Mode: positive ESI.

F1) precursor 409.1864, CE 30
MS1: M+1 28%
146.0599;7 [C9H8NO+] 188.0705;100 [C11H10NO2+] 189.0739;7 205.0971;13 [C11H13N2O2+]
ID: Ion formula C22H25N4O4+; adduct and structure open. Likely class: Indoles and derivatives. Retention 405 s.
Chance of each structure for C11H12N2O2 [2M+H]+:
- Tryptophan, NC(Cc1c[nH]c2ccccc12)C(=O)O (30%)
- other (70%)

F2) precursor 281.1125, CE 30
57.0706;45 [C4H9+] 58.0740;15 88.0397;8 [C3H6NO2+] 120.0808;18 [C8H10N+] 149.0233;97 [C8H5O3+] 150.0266;100 151.0283;18 166.0861;20 [C9H12NO2+] 175.0865;7 [C10H11N2O+] 200.0705;9 [C12H10NO2+ (loss of CH7NO3)] 235.1074;5 [C12H15N2O3+ (loss of CH2O2)]
ID: C13H17N2O5+; most likely C13H16N2O5 as [M+H]+. No structure assigned. Retention 411 s.
Chance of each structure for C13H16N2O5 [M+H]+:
- beta-aspartyl-phenylalanine, NC(CC(=O)NC(Cc1ccccc1)C(=O)O)C(=O)O (25%)
- Asp-Phe, NC(CC(=O)O)C(=O)NC(Cc1ccccc1)C(=O)O (16%)
- other (59%)

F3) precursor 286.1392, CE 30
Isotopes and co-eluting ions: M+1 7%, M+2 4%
70.0657;16 [C4H8N+] 86.0968;100 [C5H12N+] 99.0554;10 [C4H7N2O+] 116.0707;19 [C5H10NO2+] 127.0502;74 [C5H7N2O2+] 127.0869;20 [C6H11N2O+] 131.0491;7 [C9H7O+] 143.1180;7 [C7H15N2O+] 155.0453;20 [C6H7N2O3+] 155.0807;10 183.0287;69 [C8H7O5+] 229.1548;5 240.1340;51 [C11H18N3O3+ (loss of CH2O2)]
ID: Ion formula C12H20N3O5+; adduct and structure open. Likely class: Carboxylic acids and derivatives. Retention 423 s.

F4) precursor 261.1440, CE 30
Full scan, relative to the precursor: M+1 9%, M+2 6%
84.0449;27 [C4H6NO+] 86.0969;100 [C5H12N+] 130.0497;18 [C5H8NO3+] 132.1019;71 [C6H14NO2+] 198.1124;21 [C10H16NO3+ (loss of CH5NO2)] 244.1175;18 261.1460;5 [C11H21N2O5+ (precursor)]
ID: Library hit: gamma-Glutamylleucine; C11H20N2O5; [M+H]+; CC(C)CC(N=C(O)CCC(N)C(=O)O)C(=O)O. No standard was run, so an isomer is possible. Belongs to Carboxylic acids and derivatives. Retention 414 s.

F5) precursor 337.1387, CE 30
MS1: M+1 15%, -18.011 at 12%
84.0812;10 [C5H10N+] 120.0807;11 [C8H10N+] 130.0652;23 [C9H8N+] 132.0808;17 [C9H10N+] 144.0805;13 [C10H10N+] 146.0600;17 [C9H8NO+] 156.0807;18 [C11H10N+] 168.0807;10 [C12H10N+] 188.0552;34 [C7H10NO5+] 188.0708;100 [C11H10NO2+] 202.0860;19 [C12H12NO2+] 210.0919;9 [C14H12NO+] 228.1034;18 [C14H14NO2+] 229.0967;61 [C13H13N2O2+] 246.1124;18 [C14H16NO3+ (loss of C2H5NO3)] 273.1220;10 [C12H19NO6+•] 301.1178;14 302.1018;55
ID: C16H21N2O6+; most likely C16H20N2O6 as [M+H]+. No structure assigned. Retention 404 s.
Chance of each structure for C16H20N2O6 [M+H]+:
- NC(Cc1cn(C2OCC(O)C(O)C2O)c2ccccc12)C(=O)O (8%)
- NC(Cc1c(C2OCC(O)C(O)C2O)[nH]c2ccccc12)C(=O)O (8%)
- NC(Cc1cn(C2OC(CO)C(O)C2O)c2ccccc12)C(=O)O (in silico) (5%)
- O=C(O)C1Cc2c([nH]c3ccccc23)C(C(O)C(O)C(O)CO)N1 (5%)
- other (74%)

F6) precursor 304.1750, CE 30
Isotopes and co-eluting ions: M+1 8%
60.0815;31 [C3H10N+] 70.0294;13 [C3H4NO+] 85.0289;83 [C4H5O2+] 86.0969;79 [C5H12N+] 115.0756;11 [C6H11O2+] 125.0598;58 [C7H9O2+] 127.0502;21 132.1019;52 [C6H14NO2+] 143.0703;68 [C7H11O3+] 143.1179;24 145.0607;39 161.0807;38 [C7H13O4+] 173.0556;22 189.1233;15 227.0911;46 [C11H15O5+ (loss of C3H11NO)] 240.1340;21 245.1019;31 [C11H17O6+ (loss of C3H9N)] 304.1752;100 [C14H26NO6+ (precursor)]
ID: [M+H]+ of CAR 7:1;O2, C14H25NO6 (rule-based lipid annotation). Retention 395 s.

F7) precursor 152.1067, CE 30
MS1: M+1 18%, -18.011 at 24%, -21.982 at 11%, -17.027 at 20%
70.9423;11 97.0652;12 [C6H9O+ (loss of C3H5N)] 106.0653;16 [C7H8N+ (loss of C2H6O)] 107.0493;34 [C7H7O+ (loss of C2H7N)] 107.0732;13 [C7H9N+•] 108.0812;11 [C7H10N+ (loss of C2H4O)] 110.0351;36 110.0602;15 [C6H8NO+ (loss of C3H6)] 111.0442;22 111.9684;33 119.0730;12 [C8H9N+•] 124.0757;16 [C7H10NO+ (loss of C2H4)] 125.0598;16 128.0455;13 129.9789;34 134.0603;14 134.0963;100 [C9H12N+ (loss of H2O)] 152.1068;92 [C9H14NO+ (precursor)]
ID: Ion formula C9H14NO+; adduct and structure open. Retention 405 s.
Chance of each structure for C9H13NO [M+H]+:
- Cathine, CC(N)C(O)c1ccccc1 (7%)
- Halostachine, CNCC(O)c1ccccc1 (4%)
- other (89%)

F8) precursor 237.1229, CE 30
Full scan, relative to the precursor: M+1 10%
120.0809;100 [C8H10N+] 121.0844;5 131.0855;37 [C10H11+]
ID: C12H17N2O3+; most likely C12H16N2O3 as [M+H]+. No structure assigned. Retention 422 s.

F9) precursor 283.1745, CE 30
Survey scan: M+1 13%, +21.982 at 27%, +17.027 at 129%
89.0601;100 [C4H9O2+] 107.0705;5 [C4H11O3+] 133.0859;33 [C6H13O3+]
ID: Ion formula C12H27O7+; adduct and structure open. Likely class: Organooxygen compounds. Retention 417 s.

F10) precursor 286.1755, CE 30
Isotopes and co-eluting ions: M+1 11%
70.0657;68 [C4H8N+] 86.0967;19 [C5H12N+] 116.0713;11 [C5H10NO2+] 127.0866;100 [C6H11N2O+] 143.1179;7 [C7H15N2O+] 155.0814;53 [C7H11N2O2+] 183.0287;73 229.1546;25 [C11H21N2O3+ (loss of C2H3NO)]
ID: C13H24N3O4+; most likely C13H23N3O4 as [M+H]+. No structure assigned. Likely class: Polypeptides. Retention 418 s.

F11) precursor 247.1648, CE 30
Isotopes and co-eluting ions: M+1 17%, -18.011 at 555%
74.0607;6 [C3H8NO+] 86.0968;100 [C5H12N+] 104.1073;9 [C5H14NO+] 116.0708;13 [C5H10NO2+] 134.0811;66 [C5H12NO3+] 144.0655;9 [C6H10NO3+] 187.0960;7 [C9H15O4+ (loss of C2H8N2)]
ID: C11H23N2O4+; most likely C11H22N2O4 as [M+H]+. No structure assigned. Likely class: Carboxylic acids and derivatives. Retention 397 s.
Chance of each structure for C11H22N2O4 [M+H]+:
- CCC(C)C(N)C(=O)NC(C(=O)OC)C(C)O (in silico) (10%)
- other (90%)

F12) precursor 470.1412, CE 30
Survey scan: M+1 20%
176.0564;11 295.0936;100 296.0965;10 313.1040;21 341.0989;7 [C15H13N6O4+]
ID: C20H20N7O7+; most likely C20H19N7O7 as [M+H]+. No structure assigned. Likely class: Carboxylic acids and derivatives. Retention 394 s.
Chance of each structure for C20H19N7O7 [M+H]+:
- N=c1nc(O)c2nc(CN(C=O)c3ccc(C(=O)NC(CCC(=O)O)C(=O)O)cc3)cnc2[nH]1 (45%)
- other (55%)

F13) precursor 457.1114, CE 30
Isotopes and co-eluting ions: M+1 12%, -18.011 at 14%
57.0342;7 [C3H5O+] 71.0499;9 [C4H7O+] 81.0340;21 [C5H5O+] 98.9844;12 [H4O4P+] 99.0443;23 [C5H7O2+] 117.0547;27 [C5H9O3+] 243.0875;80 323.1141;8 341.1240;25 359.1346;100 [C17H19N4O5+ (loss of H3PO4)] 360.1377;9 377.1452;13 [C17H21N4O6+ (loss of HPO3)] 396.0954;28 [C16H19N3O7P+ (loss of CH3NO2)] 397.0794;6 414.1054;18 421.0904;22 [C17H18N4O7P+ (loss of 2 H2O)] 439.1008;80 440.1042;8
ID: Level 2: flavin mononucleotide | C17H21N4O9P | [M+H]+ | Cc1cc2nc3c(=O)[nH]c(=O)nc-3n(CC(O)C(O)C(O)COP(=O)(O)O)c2cc1C. Class: Nucleosides, nucleotides, and analogues / Flavin nucleotides. Retention 429 s.

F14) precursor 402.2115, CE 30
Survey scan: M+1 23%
123.1169;27 [C9H15+] 145.0494;7 [C6H9O4+] 162.0758;7 [C6H12NO4+] 202.1072;100 [C9H16NO4+] 203.1109;7 228.1226;4 402.2122;15 [C19H32NO8+ (precursor)]
ID: C19H32NO8+; most likely C19H31NO8 as [M+H]+. No structure assigned. Likely class: Carboxylic acids and derivatives. Retention 424 s.
Chance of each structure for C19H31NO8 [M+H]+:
- CC1(C)CC(OC(=O)CCC(=O)O)CC(C)(C)N1CCOC(=O)CCC(=O)O (in silico) (22%)
- other (78%)

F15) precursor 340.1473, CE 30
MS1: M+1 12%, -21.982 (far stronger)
62.0607;5 [C2H8NO+] 70.0658;5 [C4H8N+] 84.0812;8 [C5H10N+] 86.0969;14 [C5H12N+] 117.9595;4 225.1212;38 [C9H18N2NaO3+] 227.0635;100 [C7H12N2NaO5+] 340.1477;75 [C13H23N3NaO6+ (precursor)]
ID: C13H23N3NaO6+; most likely C13H23N3O6 as [M+Na]+. No structure assigned. Likely class: Polypeptides. Retention 400 s.

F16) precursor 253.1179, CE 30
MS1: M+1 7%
60.0451;57 [C2H6NO+] 104.1073;6 120.0808;54 [C8H10N+] 131.0490;5 [C9H7O+] 147.0802;7 [C10H11O+] 166.0862;100 [C9H12NO2+ (loss of C3H5NO2)] 167.0894;5 193.0861;8 [C11H13O3+ (loss of CH4N2O)] 207.1125;24 [C11H15N2O2+ (loss of CH2O2)] 253.1188;4 [C12H17N2O4+ (precursor)]
ID: Ser-phe, NC(CO)C(=O)NC(Cc1ccccc1)C(=O)O or a close isomer (C12H16N2O4, [M+H]+). Likely class: Carboxylic acids and derivatives. Retention 394 s.
Chance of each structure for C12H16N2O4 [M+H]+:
- Ser-phe, NC(CO)C(=O)NC(Cc1ccccc1)C(=O)O (93%)
- other (7%)

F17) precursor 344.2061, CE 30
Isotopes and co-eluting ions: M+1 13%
86.0968;5 [C5H12N+] 87.0444;14 [C4H7O2+] 104.0709;7 [C4H10NO2+] 116.0707;12 [C5H10NO2+] 123.1168;28 [C9H15+] 144.1017;100 [C7H14NO2+] 201.1233;7 344.2082;15 [C17H30NO6+ (precursor)]
ID: Tentative composition C17H30NO6+. Retention 425 s.

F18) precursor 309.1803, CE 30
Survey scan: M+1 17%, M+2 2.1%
56.0502;7 [C3H6N+] 58.0659;2 [C3H8N+] 60.0815;15 [C3H10N+] 74.0605;4 [C3H8NO+] 102.0553;19 [C4H8NO2+] 103.0543;3 [C8H7+] 105.0701;11 [C8H9+] 120.0656;6 [C4H10NO3+] 131.0492;4 [C9H7O+] 146.0448;2 [C5H8NO4+] 204.1018;3 [C12H14NO2+] 208.0967;4 [C11H14NO3+] 222.1123;7 [C12H16NO3+ (loss of C4H9NO)] 232.0965;3 [C13H14NO3+ (loss of C3H11NO)] 250.1072;7 [C13H16NO4+ (loss of C3H9N)] 263.1749;2 265.1538;2 309.1806;100 [C16H25N2O4+ (precursor)]
ID: C16H25N2O4+; most likely C16H25N2O4 as [M]+. No structure assigned. Likely class: Carboxylic acids and derivatives. Retention 395 s.
Chance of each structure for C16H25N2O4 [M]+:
- CC(O)C(NC(=O)C(Cc1ccccc1)[N+](C)(C)C)C(=O)O (in silico) (20%)
- other (80%)

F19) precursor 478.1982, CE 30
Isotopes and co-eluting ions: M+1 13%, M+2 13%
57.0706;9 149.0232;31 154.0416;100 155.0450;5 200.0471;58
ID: Not annotated. Retention 408 s.

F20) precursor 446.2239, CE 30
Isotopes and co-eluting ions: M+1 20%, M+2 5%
83.0608;11 [C4H7N2+] 84.0448;18 [C4H6NO+] 86.0968;100 [C5H12N+] 101.0712;17 [C4H9N2O+] 132.1019;42 [C6H14NO2+] 159.0762;9 [C6H11N2O3+] 181.0609;11 [C8H9N2O3+] 187.0711;14 [C7H11N2O4+] 203.1388;12 [C9H19N2O3+] 226.0819;40 [C9H12N3O4+] 227.0661;19 [C9H11N2O5+] 252.0975;32 269.1240;19 [C10H21O8+] 270.1077;20 297.1193;27 [C12H17N4O5+] 298.1016;14 315.1294;30 428.2136;47 [C18H30N5O7+ (loss of H2O)]
ID: C18H32N5O8+; most likely C18H31N5O8 as [M+H]+. No structure assigned. Retention 397 s.

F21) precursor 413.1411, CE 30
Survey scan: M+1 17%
120.0656;20 [C4H10NO3+ (*NC(C(=O)O)C(C)O)] 136.0617;100 162.0409;83 281.0991;53
ID: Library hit: N6-Threonylcarbamoyladenosine; C15H20N6O8; [M+H]+; CC(O)C(NC(=O)Nc1ncnc2c1ncn2C1OC(CO)C(O)C1O)C(=O)O. Stereochemistry is not determined. Belongs to Purine nucleosides. Retention 401 s.

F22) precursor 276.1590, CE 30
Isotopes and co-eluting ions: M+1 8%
85.0289;5 [C4H5O2+] 107.0496;1 [C7H7O+] 126.1277;3 [C8H16N+] 131.9742;2 154.0861;17 [C8H12NO2+] 214.0709;2 276.1592;100 [C16H22NO3+ (precursor)]
ID: Tentative composition C16H22NO3+. Retention 398 s.
Chance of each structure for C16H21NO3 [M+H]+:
- Methylenedioxypyrovalerone, CCCC(C(=O)c1ccc2c(c1)OCO2)N1CCCC1 (13%)
- other (87%)

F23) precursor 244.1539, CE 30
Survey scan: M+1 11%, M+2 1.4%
58.0659;12 [C3H8N+] 81.0704;44 [C6H9+] 95.0858;40 [C7H11+] 99.0807;9 [C6H11O+] 104.0708;100 [C4H10NO2+] 113.0347;5 123.0805;31 [C8H11O+] 141.0908;5 [C8H13O2+]
ID: Ion formula C12H22NO4+; adduct and structure open. Likely class: Carboxylic acids and derivatives. Retention 415 s.

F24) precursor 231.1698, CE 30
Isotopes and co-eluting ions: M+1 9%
72.0814;100 [C4H10N+] 86.0968;5 [C5H12N+] 132.1017;6 [C6H14NO2+ (loss of C5H9NO)] 174.1278;5
ID: C11H23N2O3+; most likely C11H22N2O3 as [M+H]+. No structure assigned. Likely class: Carboxylic acids and derivatives. Retention 415 s.
Chance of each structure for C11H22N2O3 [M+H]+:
- Valylleucine, CC(C)CC(NC(=O)C(N)C(C)C)C(=O)O (8%)
- ValylIsoleucine, CCC(C)C(NC(=O)C(N)C(C)C)C(=O)O (5%)
- other (87%)

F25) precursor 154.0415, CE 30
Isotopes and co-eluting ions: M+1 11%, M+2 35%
91.0545;2 [C7H7+ (loss of CH2ClN)] 113.9638;2 118.0652;26 [C8H8N+ (loss of HCl)] 119.0731;21 [C8H9N+•] 120.0763;1 131.9741;1 154.0415;100 [C8H9ClN+ (precursor)]
ID: Ion formula C8H9ClN+; adduct and structure open. May be an in-source fragment. Retention 406 s.

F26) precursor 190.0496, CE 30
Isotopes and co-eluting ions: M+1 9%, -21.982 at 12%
149.0232;100 [C8H5O3+ (loss of C2H3N)] 150.0265;5
ID: Tentative composition C10H8NO3+. Retention 411 s.

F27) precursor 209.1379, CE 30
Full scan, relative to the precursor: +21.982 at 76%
59.0499;17 [C3H7O+] 70.0658;5 84.9602;4 89.0601;100 [C4H9O2+] 103.0754;8 [C5H11O2+] 107.0706;5 [C4H11O3+] 133.0859;9 [C6H13O3+ (loss of C3H8O2)] 149.0599;8 164.1070;5 181.0970;8
ID: C9H21O5+; most likely C9H20O5 as [M+H]+. No structure assigned. Likely class: Organooxygen compounds. Retention 408 s.
Chance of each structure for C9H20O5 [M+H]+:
- 2-[2-[2-(2-hydroxyethoxy)ethoxy]ethoxy]propan-1-ol, CC(CO)OCCOCCOCCO (in silico) (16%)
- COCCOCCOCCOCCO (6%)
- other (78%)

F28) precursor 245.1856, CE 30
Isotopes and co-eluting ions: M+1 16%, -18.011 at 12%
57.0706;4 [C4H9+] 58.0659;1 [C3H8N+] 60.0815;7 [C3H10N+] 70.0656;1 [C4H8N+] 83.0496;2 [C5H7O+] 85.0289;17 [C4H5O2+] 86.0323;1 86.0968;2 [C5H12N+] 113.0348;4 [C4H5N2O2+] 120.0808;1 [C8H10N+] 158.1175;2 [C8H16NO2+ (loss of C4H9NO)] 171.1381;1 [C10H19O2+ (loss of C2H6N2O)] 185.0809;4 186.0846;1 199.1805;6 [C11H23N2O+ (loss of CH2O2)] 245.1857;100 [C12H25N2O3+ (precursor)]
ID: Tentative composition C12H25N2O3+. Retention 422 s.

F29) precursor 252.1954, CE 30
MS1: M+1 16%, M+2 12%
58.0657;1 [C3H8N+] 84.0812;2 [C5H10N+] 86.0970;1 [C5H12N+] 104.1072;1 [C5H14NO+] 105.0704;1 [C8H9+] 107.0858;1 [C8H11+] 133.1011;3 [C10H13+] 135.1170;1 [C10H15+] 147.0797;1 148.9769;1 161.1326;1 [C12H17+ (loss of C3H9NO2)] 178.1591;1 [C12H20N+ (loss of C3H6O2)] 193.0858;1 211.1444;1 252.1956;100 [C15H26NO2+ (precursor)]
ID: Ion formula C15H26NO2+; adduct and structure open. Retention 401 s.

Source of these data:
Organism: Mus musculus
Instrument: Thermo Q Exactive Orbitrap
Sample metadata: time: day 21 after surgery; strain: C57BL/6; treatment: sham surgery; material: kidney; method: positive mode; chromatography: Reversed phase; ACQUITY UPLC® HSS T3 column
Title: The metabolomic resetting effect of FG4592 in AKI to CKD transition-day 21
